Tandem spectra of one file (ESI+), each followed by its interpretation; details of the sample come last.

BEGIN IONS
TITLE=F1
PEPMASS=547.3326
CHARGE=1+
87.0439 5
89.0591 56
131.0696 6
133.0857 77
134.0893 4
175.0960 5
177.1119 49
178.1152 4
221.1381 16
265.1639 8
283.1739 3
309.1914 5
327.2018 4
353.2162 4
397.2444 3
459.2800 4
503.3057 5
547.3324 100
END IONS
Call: Composition C24H51O13+; not identified further. Estimated probability 0.99. Eluted at 3.1 min.
Peak formulas, by exact mass: 87.0439 = C4H7O2+; 89.0591 = C4H9O2+; 131.0696 = C6H11O3+; 175.0960 = C8H15O4+; 265.1639 = C12H25O6+; 309.1914 = C14H29O7+; 327.2018 = C14H31O8+; 353.2162 = C16H33O8+; 459.2800 = C20H43O11+; 503.3057 = C22H47O12+; 547.3324 = C24H51O13+ precursor

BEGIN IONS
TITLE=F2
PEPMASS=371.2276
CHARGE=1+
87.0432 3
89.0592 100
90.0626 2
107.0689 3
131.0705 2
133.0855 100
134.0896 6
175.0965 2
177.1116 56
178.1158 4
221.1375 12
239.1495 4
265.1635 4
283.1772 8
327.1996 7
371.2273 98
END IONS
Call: Composition C16H35O9+; not identified further. Estimated probability 0.99. Eluted at 2.8 min.
Peak formulas, by exact mass: 89.0592 = C4H9O2+; 265.1635 = C12H25O6+; 327.1996 = C14H31O8+; 371.2273 = C16H35O9+ precursor

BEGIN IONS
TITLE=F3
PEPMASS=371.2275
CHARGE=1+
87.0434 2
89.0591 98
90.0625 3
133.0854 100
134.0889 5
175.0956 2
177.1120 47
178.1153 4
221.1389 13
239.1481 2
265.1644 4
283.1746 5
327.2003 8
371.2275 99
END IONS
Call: Composition C16H35O9+; not identified further. Estimated probability 0.99. Eluted at 2.8 min.
Peak formulas, by exact mass: 89.0591 = C4H9O2+; 283.1746 = C12H27O7+; 327.2003 = C14H31O8+; 371.2275 = C16H35O9+ precursor

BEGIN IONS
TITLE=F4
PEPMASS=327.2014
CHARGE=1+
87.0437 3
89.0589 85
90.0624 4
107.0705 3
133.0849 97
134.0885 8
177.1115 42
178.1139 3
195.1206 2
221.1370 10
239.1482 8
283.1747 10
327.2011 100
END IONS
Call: Composition C14H31O8+; not identified further. Class: Organooxygen compounds. Estimated probability 1.00. Eluted at 2.7 min.
Peak formulas, by exact mass: 89.0589 = C4H9O2+; 239.1482 = C10H23O6+; 283.1747 = C12H27O7+; 327.2011 = C14H31O8+ precursor

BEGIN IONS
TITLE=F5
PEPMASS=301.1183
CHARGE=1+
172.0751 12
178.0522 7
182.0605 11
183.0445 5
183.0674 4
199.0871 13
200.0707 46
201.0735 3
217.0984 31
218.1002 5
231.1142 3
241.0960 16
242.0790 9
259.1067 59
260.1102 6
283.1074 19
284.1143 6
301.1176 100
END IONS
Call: Ion C16H17N2O4+, likely [M+H]+ of C16H16N2O4; structure open. Estimated probability 0.97. Eluted at 2.7 min.
Peak formulas, by exact mass: 172.0751 = C11H10NO+; 182.0605 = C12H8NO+; 183.0445 = C12H7O2+; 199.0871 = C12H11N2O+; 200.0707 = C12H10NO2+; 241.0960 = C14H13N2O2+; 259.1067 = C14H15N2O3+; 283.1074 = C16H15N2O3+; 284.1143 = C16H16N2O3+•; 301.1176 = C16H17N2O4+ precursor
Candidates for C16H16N2O4 [M+H]+, with the chance of each: CC(=O)Nc1ccc(O)c(-c2cc(NC(C)=O)ccc2O)c1 (0.50); CC(=O)Nc1cc(-c2ccc(O)c(NC(C)=O)c2)ccc1O (0.10); CC(=O)c1ccc(O)c(-c2cc(C(C)=O)c(N)c(N)c2O)c1 (0.04); not listed (0.36)

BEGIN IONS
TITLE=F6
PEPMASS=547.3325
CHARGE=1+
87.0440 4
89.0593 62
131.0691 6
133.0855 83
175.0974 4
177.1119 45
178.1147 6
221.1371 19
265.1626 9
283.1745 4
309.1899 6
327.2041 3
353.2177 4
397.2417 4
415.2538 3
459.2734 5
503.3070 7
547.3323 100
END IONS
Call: Composition C24H51O13+; not identified further. Estimated probability 0.99. Eluted at 3.1 min.
Peak formulas, by exact mass: 87.0440 = C4H7O2+; 89.0593 = C4H9O2+; 131.0691 = C6H11O3+; 265.1626 = C12H25O6+; 283.1745 = C12H27O7+; 309.1899 = C14H29O7+; 353.2177 = C16H33O8+; 397.2417 = C18H37O9+; 415.2538 = C18H39O10+; 503.3070 = C22H47O12+; 547.3323 = C24H51O13+ precursor

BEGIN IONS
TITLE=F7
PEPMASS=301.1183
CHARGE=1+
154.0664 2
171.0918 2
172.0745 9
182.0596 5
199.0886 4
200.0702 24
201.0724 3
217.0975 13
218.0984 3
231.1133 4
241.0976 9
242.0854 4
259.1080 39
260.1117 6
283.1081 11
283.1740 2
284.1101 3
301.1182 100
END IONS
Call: Composition C16H17N2O4+; not identified further. Estimated probability 0.98. Eluted at 2.7 min.
Peak formulas, by exact mass: 171.0918 = C11H11N2+; 172.0745 = C11H10NO+; 182.0596 = C12H8NO+; 200.0702 = C12H10NO2+; 217.0975 = C12H13N2O2+; 231.1133 = C13H15N2O2+; 241.0976 = C14H13N2O2+; 259.1080 = C14H15N2O3+; 283.1081 = C16H15N2O3+; 301.1182 = C16H17N2O4+ precursor

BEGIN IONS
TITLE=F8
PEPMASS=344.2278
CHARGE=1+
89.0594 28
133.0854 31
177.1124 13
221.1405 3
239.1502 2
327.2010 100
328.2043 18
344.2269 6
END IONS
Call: Best structure, with high confidence: heptaethylene glycol, OCCOCCOCCOCCOCCOCCOCCO (C14H30O8, [M+NH4]+). Estimated probability 0.97. Eluted at 2.7 min.
Peak formulas, by exact mass: 89.0594 = C4H9O2+; 327.2010 = C14H31O8+; 344.2269 = C14H34NO8+ precursor
Candidates for C14H30O8 [M+NH4]+, with the chance of each: heptaethylene glycol, OCCOCCOCCOCCOCCOCCOCCO (0.97); not listed (0.03)

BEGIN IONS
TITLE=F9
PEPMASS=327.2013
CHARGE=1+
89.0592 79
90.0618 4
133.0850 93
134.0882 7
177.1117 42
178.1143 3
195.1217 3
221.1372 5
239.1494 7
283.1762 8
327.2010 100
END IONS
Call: Composition C14H31O8+; not identified further. Estimated probability 1.00. Eluted at 2.7 min.
Peak formulas, by exact mass: 89.0592 = C4H9O2+; 239.1494 = C10H23O6+; 283.1762 = C12H27O7+; 327.2010 = C14H31O8+ precursor

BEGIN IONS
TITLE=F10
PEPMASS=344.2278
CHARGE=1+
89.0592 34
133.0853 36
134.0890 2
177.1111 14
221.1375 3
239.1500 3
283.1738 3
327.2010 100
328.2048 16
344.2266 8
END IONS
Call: Best structure, with high confidence: heptaethylene glycol, OCCOCCOCCOCCOCCOCCOCCO (C14H30O8, [M+NH4]+). Estimated probability 0.97. Eluted at 2.7 min.
Peak formulas, by exact mass: 89.0592 = C4H9O2+; 327.2010 = C14H31O8+; 344.2266 = C14H34NO8+ precursor
Candidates for C14H30O8 [M+NH4]+, with the chance of each: heptaethylene glycol, OCCOCCOCCOCCOCCOCCOCCO (0.97); not listed (0.03)

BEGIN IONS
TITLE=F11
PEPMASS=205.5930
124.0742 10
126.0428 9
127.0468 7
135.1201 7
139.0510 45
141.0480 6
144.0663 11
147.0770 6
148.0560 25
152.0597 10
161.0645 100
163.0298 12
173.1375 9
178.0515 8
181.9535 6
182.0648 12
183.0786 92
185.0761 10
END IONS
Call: No annotation. Eluted at 2.8 min.

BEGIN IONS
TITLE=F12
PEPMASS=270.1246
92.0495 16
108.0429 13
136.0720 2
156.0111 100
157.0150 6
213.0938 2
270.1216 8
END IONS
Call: Not annotated. Eluted at 2.9 min.

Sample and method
Species: Homo sapiens
MS platform: maXis
Preparation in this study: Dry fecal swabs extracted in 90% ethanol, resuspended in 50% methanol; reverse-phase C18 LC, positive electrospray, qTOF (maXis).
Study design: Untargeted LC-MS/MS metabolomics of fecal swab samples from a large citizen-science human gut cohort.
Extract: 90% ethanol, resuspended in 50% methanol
Material: feces
Clinical group: unhealthy (not otherwise specified)
Study: AmericanGut3K dataset
Tags: Fecal
MassIVE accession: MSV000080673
